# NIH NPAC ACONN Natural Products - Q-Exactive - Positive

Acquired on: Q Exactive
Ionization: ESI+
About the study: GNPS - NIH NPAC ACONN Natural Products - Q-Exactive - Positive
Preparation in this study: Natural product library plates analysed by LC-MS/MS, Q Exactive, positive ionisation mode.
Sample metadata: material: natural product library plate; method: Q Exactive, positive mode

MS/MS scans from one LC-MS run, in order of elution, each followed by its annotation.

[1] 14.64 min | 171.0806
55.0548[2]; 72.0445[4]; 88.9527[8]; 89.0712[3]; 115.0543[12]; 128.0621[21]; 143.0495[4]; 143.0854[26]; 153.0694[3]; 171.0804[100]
Composition C12H11O+; not identified further. (p = 1.00).
Fragment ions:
  171.0804: precursor
  153.0694: C12H9+ (H2O lost)
  143.0854: C11H11+ (CO lost)
  143.0495: C10H7O+ (C2H4 lost)
  128.0621: C10H8+•
  115.0543: C9H7+ (C3H4O lost)
  55.0548: C4H7+ (C8H4O lost)

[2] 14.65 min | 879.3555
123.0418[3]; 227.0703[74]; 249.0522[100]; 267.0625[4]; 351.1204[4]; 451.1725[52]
No confident match or formula.

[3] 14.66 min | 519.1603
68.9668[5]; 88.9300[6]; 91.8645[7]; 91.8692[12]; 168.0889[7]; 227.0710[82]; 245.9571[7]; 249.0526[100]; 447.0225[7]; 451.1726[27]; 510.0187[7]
Unknown.

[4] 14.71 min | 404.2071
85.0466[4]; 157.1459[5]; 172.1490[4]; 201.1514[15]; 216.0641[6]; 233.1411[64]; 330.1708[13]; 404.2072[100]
Not annotated.

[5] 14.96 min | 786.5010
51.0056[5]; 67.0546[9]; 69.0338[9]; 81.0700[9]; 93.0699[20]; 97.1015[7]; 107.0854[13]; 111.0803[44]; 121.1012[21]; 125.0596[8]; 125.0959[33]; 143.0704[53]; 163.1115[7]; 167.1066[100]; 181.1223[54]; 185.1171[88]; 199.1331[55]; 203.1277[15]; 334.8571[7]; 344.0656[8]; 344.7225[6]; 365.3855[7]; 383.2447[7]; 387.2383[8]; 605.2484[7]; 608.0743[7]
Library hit: CCC(O)CC1CCC(C(C)C(=O)OC(C)CC2CCC(C(C)C(=O)OC(C)CC3CCC(C(C)C(=O)OC(C)CC4CCC(C(C)C(=O)O)O4)O3)O2)O1; C41H68O13; [M+NH4]+.
Fragment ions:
  203.1277: C10H19O4+
  199.1331: C11H19O3+
  185.1171: C10H17O3+
  181.1223: C11H17O2+
  167.1066: C10H15O2+
  163.1115: C11H15O+
  143.0704: C7H11O3+
  125.0959: C8H13O+
  125.0596: C7H9O2+
  121.1012: C9H13+
  111.0803: C7H11O+
  107.0854: C8H11+
  97.1015: C7H13+
  93.0699: C7H9+
  81.0700: C6H9+
  69.0338: C4H5O+
  67.0546: C5H7+

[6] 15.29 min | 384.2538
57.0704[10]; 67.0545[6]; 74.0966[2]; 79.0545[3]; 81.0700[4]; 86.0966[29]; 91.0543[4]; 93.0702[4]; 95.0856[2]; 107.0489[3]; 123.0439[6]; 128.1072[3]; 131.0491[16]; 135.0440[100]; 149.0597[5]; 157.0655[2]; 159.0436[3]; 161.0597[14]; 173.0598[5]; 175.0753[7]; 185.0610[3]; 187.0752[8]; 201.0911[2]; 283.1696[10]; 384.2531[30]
guineensine, C24H33NO3, [M+H]+, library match (level 2). SMILES CC(C)CNC(=O)C=CC=CCCCCCCC=Cc1ccc2c(c1)OCO2 Chain isomers are possible. Class: Organoheterocyclic compounds > Benzodioxoles.
Fragment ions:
  384.2531: precursor
  283.1696: C19H23O2+ (C5H11NO lost)
  201.0911: C13H13O2+ (C11H21NO lost)
  187.0752: C12H11O2+ (C12H23NO lost)
  175.0753: C11H11O2+
  173.0598: C11H9O2+
  161.0597: C10H9O2+
  149.0597: C9H9O2+
  135.0440: C8H7O2+
  131.0491: C9H7O+
  128.1072: C7H14NO+
  123.0439: C7H7O2+
  107.0489: C7H7O+
  95.0856: C7H11+
  91.0543: C7H7+
  86.0966: C5H12N+
  81.0700: C6H9+
  74.0966: C4H12N+
  67.0545: C5H7+
  57.0704: C4H9+

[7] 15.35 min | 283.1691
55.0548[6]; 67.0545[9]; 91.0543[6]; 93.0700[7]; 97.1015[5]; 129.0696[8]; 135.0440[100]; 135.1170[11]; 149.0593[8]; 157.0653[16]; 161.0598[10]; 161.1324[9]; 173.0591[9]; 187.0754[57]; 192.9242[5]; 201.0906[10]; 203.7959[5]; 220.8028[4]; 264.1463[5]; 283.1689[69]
Composition C19H23O2+; not identified further. (p = 0.99).
Fragment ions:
  283.1689: precursor
  201.0906: C13H13O2+ (C6H10 lost)
  187.0754: C12H11O2+ (C7H12 lost)
  173.0591: C11H9O2+ (C8H14 lost)
  161.1324: C12H17+ (C7H6O2 lost)
  161.0598: C10H9O2+ (C9H14 lost)
  157.0653: C11H9O+ (C8H14O lost)
  149.0593: C9H9O2+ (C10H14 lost)
  135.1170: C10H15+ (C9H8O2 lost)
  135.0440: C8H7O2+ (C11H16 lost)
  129.0696: C10H9+ (C9H14O2 lost)
  97.1015: C7H13+ (C12H10O2 lost)
  93.0700: C7H9+ (C12H14O2 lost)
  91.0543: C7H7+ (C12H16O2 lost)
  67.0545: C5H7+
  55.0548: C4H7+
Ranked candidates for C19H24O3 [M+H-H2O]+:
  0.09 CC12CCC3c4cc5c(cc4CCC3C1CCC2O)OCO5
  0.05 CC12CCC3c4ccc(O)c(C=O)c4CCC3C1CCC2O
  0.86 not listed

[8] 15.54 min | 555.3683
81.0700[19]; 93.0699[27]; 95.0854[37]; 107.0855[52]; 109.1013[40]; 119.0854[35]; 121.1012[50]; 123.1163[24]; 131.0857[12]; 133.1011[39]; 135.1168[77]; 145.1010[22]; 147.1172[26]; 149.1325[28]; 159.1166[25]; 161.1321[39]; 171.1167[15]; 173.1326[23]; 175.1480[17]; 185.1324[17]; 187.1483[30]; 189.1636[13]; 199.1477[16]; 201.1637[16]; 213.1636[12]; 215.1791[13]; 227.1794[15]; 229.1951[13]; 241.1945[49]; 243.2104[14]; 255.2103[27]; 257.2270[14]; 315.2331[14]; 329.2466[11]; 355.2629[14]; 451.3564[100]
Composition C34H51O6+; not identified further. Class: Prenol lipids. (p = 0.99).
Fragment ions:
  451.3564: C31H47O2+ (C3H4O4 lost)
  355.2629: C24H35O2+
  329.2466: C22H33O2+
  257.2270: C19H29+
  255.2103: C19H27+
  243.2104: C18H27+
  241.1945: C18H25+
  229.1951: C17H25+
  227.1794: C17H23+
  215.1791: C16H23+
  213.1636: C16H21+
  201.1637: C15H21+
  199.1477: C15H19+
  189.1636: C14H21+
  187.1483: C14H19+
  185.1324: C14H17+
  175.1480: C13H19+
  173.1326: C13H17+
  171.1167: C13H15+
  161.1321: C12H17+
  159.1166: C12H15+
  149.1325: C11H17+
  147.1172: C11H15+
  145.1010: C11H13+
  135.1168: C10H15+
  133.1011: C10H13+
  131.0857: C10H11+
  123.1163: C9H15+
  121.1012: C9H13+
  119.0854: C9H11+
  109.1013: C8H13+
  107.0855: C8H11+
  95.0854: C7H11+
  93.0699: C7H9+
  81.0700: C6H9+

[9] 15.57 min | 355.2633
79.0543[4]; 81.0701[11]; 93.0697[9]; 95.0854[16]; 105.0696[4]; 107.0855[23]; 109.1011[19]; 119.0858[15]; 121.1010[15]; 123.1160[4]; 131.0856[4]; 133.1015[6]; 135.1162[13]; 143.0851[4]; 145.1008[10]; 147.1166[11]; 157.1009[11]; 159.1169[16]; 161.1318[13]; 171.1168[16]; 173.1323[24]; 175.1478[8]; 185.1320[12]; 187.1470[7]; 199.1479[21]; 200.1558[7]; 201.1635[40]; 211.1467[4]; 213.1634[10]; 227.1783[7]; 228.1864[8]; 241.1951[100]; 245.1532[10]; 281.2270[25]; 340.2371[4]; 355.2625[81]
Composition C24H35O2+; not identified further. (p = 1.00).
Fragment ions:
  355.2625: precursor
  281.2270: C21H29+ (C3H6O2 lost)
  245.1532: C16H21O2+ (C8H14 lost)
  241.1951: C18H25+ (C6H10O2 lost)
  213.1634: C16H21+ (C8H14O2 lost)
  201.1635: C15H21+ (C9H14O2 lost)
  199.1479: C15H19+ (C9H16O2 lost)
  185.1320: C14H17+ (C10H18O2 lost)
  175.1478: C13H19+ (C11H16O2 lost)
  173.1323: C13H17+ (C11H18O2 lost)
  171.1168: C13H15+ (C11H20O2 lost)
  161.1318: C12H17+ (C12H18O2 lost)
  159.1169: C12H15+ (C12H20O2 lost)
  157.1009: C12H13+ (C12H22O2 lost)
  147.1166: C11H15+
  145.1008: C11H13+
  143.0851: C11H11+
  135.1162: C10H15+
  133.1015: C10H13+
  121.1010: C9H13+
  119.0858: C9H11+
  109.1011: C8H13+
  107.0855: C8H11+
  105.0696: C8H9+
  95.0854: C7H11+
  93.0697: C7H9+
  81.0701: C6H9+
  79.0543: C6H7+
Ranked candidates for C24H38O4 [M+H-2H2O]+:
  0.19 Apocholic acid, CC(CCC(=O)O)C1CCC2=C3CCC4CC(O)CCC4(C)C3CC(O)C21C
  0.08 CC1=CC2CC(C)=C(CCC3(C)CCC(C(C)C(=O)O)OO3)C(C)(C)C2CC1
  0.73 not listed

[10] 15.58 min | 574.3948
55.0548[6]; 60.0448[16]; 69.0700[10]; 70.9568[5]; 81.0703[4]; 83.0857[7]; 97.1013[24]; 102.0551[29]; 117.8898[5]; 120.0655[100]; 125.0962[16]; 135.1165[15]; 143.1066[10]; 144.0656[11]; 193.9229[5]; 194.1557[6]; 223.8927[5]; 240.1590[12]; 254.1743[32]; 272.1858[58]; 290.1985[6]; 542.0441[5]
Level 3: related to the [M+H]+ ion of 3-hydroxy-2-[3-[3-(3-hydroxy-6-methylheptanoyl)oxy-6-methylheptanoyl]oxy-8-methylnonanoyl]amino]propanoic acid, CC(C)CCCCC(CC(=O)NC(CO)C(=O)O)OC(=O)CC(CCC(C)C)OC(=O)CC(O)CCC(C)C, with +CH2 (+14.0157 Da). 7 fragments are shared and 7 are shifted. Likely C30H55NO9, observed as [M+H]+. The scaffold is a hypothesis.
Fragment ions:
  272.1858: C14H26NO4+
  254.1743: C14H24NO3+
  240.1590: C13H22NO3+
  144.0656: C6H10NO3+
  143.1066: C8H15O2+
  135.1165: C10H15+
  125.0962: C8H13O+
  120.0655: C4H10NO3+
  102.0551: C4H8NO2+
  97.1013: C7H13+
  83.0857: C6H11+
  81.0703: C6H9+

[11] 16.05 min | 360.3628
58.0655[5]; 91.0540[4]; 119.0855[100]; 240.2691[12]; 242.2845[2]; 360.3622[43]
Composition C25H46N+; not identified further. (p = 1.00).
Fragment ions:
  360.3622: precursor
  240.2691: C16H34N+ (C9H12 lost)
  119.0855: C9H11+
  58.0655: C3H8N+

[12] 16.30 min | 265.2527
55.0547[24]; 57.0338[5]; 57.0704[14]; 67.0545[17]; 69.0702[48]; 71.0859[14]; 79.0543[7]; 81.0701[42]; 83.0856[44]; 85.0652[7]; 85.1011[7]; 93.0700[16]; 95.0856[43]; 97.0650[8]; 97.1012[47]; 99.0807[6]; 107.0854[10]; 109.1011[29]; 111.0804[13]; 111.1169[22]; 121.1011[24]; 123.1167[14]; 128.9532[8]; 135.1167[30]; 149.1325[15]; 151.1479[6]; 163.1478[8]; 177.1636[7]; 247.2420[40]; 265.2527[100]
Composition C18H33O+; not identified further. Class: Fatty Acyls. (p = 1.00).
Fragment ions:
  265.2527: precursor
  247.2420: C18H31+ (H2O lost)
  177.1636: C13H21+ (C5H12O lost)
  163.1478: C12H19+ (C6H14O lost)
  151.1479: C11H19+ (C7H14O lost)
  149.1325: C11H17+ (C7H16O lost)
  135.1167: C10H15+ (C8H18O lost)
  123.1167: C9H15+ (C9H18O lost)
  121.1011: C9H13+ (C9H20O lost)
  111.1169: C8H15+ (C10H18O lost)
  111.0804: C7H11O+ (C11H22 lost)
  109.1011: C8H13+ (C10H20O lost)
  107.0854: C8H11+ (C10H22O lost)
  99.0807: C6H11O+ (C12H22 lost)
  97.1012: C7H13+ (C11H20O lost)
  97.0650: C6H9O+ (C12H24 lost)
  95.0856: C7H11+ (C11H22O lost)
  93.0700: C7H9+ (C11H24O lost)
  85.1011: C6H13+ (C12H20O lost)
  85.0652: C5H9O+ (C13H24 lost)
  83.0856: C6H11+ (C12H22O lost)
  81.0701: C6H9+ (C12H24O lost)
  79.0543: C6H7+ (C12H26O lost)
  71.0859: C5H11+ (C13H22O lost)
  69.0702: C5H9+ (C13H24O lost)
  67.0545: C5H7+ (C13H26O lost)
  57.0704: C4H9+
  57.0338: C3H5O+
  55.0547: C4H7+

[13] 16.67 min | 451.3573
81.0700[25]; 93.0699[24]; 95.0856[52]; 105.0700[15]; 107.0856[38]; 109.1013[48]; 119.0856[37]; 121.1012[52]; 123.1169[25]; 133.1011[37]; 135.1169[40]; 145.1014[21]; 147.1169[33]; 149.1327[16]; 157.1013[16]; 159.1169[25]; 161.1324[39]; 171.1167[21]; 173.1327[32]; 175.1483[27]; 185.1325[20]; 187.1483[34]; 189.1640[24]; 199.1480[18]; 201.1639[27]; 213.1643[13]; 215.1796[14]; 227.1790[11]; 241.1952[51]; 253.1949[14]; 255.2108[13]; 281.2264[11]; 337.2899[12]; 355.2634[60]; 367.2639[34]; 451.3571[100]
Composition C31H47O2+; not identified further. Class: Prenol lipids. (p = 1.00).
Fragment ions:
  451.3571: precursor
  367.2639: C25H35O2+ (C6H12 lost)
  355.2634: C24H35O2+ (C7H12 lost)
  337.2899: C25H37+ (C6H10O2 lost)
  281.2264: C21H29+ (C10H18O2 lost)
  255.2108: C19H27+ (C12H20O2 lost)
  253.1949: C19H25+ (C12H22O2 lost)
  241.1952: C18H25+
  227.1790: C17H23+
  215.1796: C16H23+
  213.1643: C16H21+
  201.1639: C15H21+
  199.1480: C15H19+
  189.1640: C14H21+
  187.1483: C14H19+
  185.1325: C14H17+
  175.1483: C13H19+
  173.1327: C13H17+
  171.1167: C13H15+
  161.1324: C12H17+
  159.1169: C12H15+
  157.1013: C12H13+
  149.1327: C11H17+
  147.1169: C11H15+
  145.1014: C11H13+
  135.1169: C10H15+
  133.1011: C10H13+
  123.1169: C9H15+
  121.1012: C9H13+
  119.0856: C9H11+
  109.1013: C8H13+
  107.0856: C8H11+
  105.0700: C8H9+
  95.0856: C7H11+
  93.0699: C7H9+
  81.0700: C6H9+

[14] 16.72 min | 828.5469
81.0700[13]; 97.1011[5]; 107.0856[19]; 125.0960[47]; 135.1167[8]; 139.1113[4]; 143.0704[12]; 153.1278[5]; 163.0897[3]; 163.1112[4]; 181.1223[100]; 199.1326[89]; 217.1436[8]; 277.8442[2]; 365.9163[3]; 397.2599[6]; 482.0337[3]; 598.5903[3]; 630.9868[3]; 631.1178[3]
Ion C44H78NO13+, likely [M+NH4]+ of C44H74O13; structure open. (p = 0.95).
Fragment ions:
  397.2599: C22H37O6+
  217.1436: C11H21O4+
  199.1326: C11H19O3+
  181.1223: C11H17O2+
  153.1278: C10H17O+
  143.0704: C7H11O3+
  139.1113: C9H15O+
  135.1167: C10H15+
  125.0960: C8H13O+
  107.0856: C8H11+
  97.1011: C7H13+
  81.0700: C6H9+

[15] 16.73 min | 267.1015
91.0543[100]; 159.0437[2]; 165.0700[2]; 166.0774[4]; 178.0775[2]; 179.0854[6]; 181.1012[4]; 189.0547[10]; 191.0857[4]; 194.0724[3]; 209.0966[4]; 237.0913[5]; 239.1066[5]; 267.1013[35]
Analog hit: 3-[2-(phenylmethoxy)phenyl]prop-2-enoic acid | O=C(O)C=Cc1ccccc1OCc1ccccc1 | [M+H]+ | delta +12.0000 | +C. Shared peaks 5, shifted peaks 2. Likely C17H14O3, observed as [M+H]+. The scaffold is a hypothesis.
Fragment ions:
  267.1013: precursor
  237.0913: C16H13O2+ (CH2O lost)
  209.0966: C15H13O+ (C2H2O2 lost)
  189.0547: C11H9O3+ (C6H6 lost)
  159.0437: C10H7O2+ (C7H8O lost)
  91.0543: C7H7+ (C10H8O3 lost)

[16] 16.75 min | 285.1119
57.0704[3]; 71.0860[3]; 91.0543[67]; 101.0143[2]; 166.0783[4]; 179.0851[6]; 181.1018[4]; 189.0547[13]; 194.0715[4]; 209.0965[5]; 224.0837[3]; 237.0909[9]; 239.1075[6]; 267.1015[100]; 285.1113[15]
Ion C17H17O4+, likely [M+H]+ of C17H16O4; structure open. (p = 0.97).
Fragment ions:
  285.1113: precursor
  267.1015: C17H15O3+ (H2O lost)
  239.1075: C16H15O2+ (CH2O2 lost)
  237.0909: C16H13O2+ (CH4O2 lost)
  209.0965: C15H13O+ (C2H4O3 lost)
  189.0547: C11H9O3+ (C6H8O lost)
  181.1018: C14H13+ (C3H4O4 lost)
  179.0851: C14H11+ (C3H6O4 lost)
  91.0543: C7H7+ (C10H10O4 lost)

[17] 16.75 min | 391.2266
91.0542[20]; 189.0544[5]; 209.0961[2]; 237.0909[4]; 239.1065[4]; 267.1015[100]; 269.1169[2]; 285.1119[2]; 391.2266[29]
Composition C26H31O3+; not identified further. Class: Stilbenes. (p = 0.97).
Fragment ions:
  391.2266: precursor
  267.1015: C17H15O3+ (C9H16 lost)
  237.0909: C16H13O2+ (C10H18O lost)
  189.0544: C11H9O3+
  91.0542: C7H7+
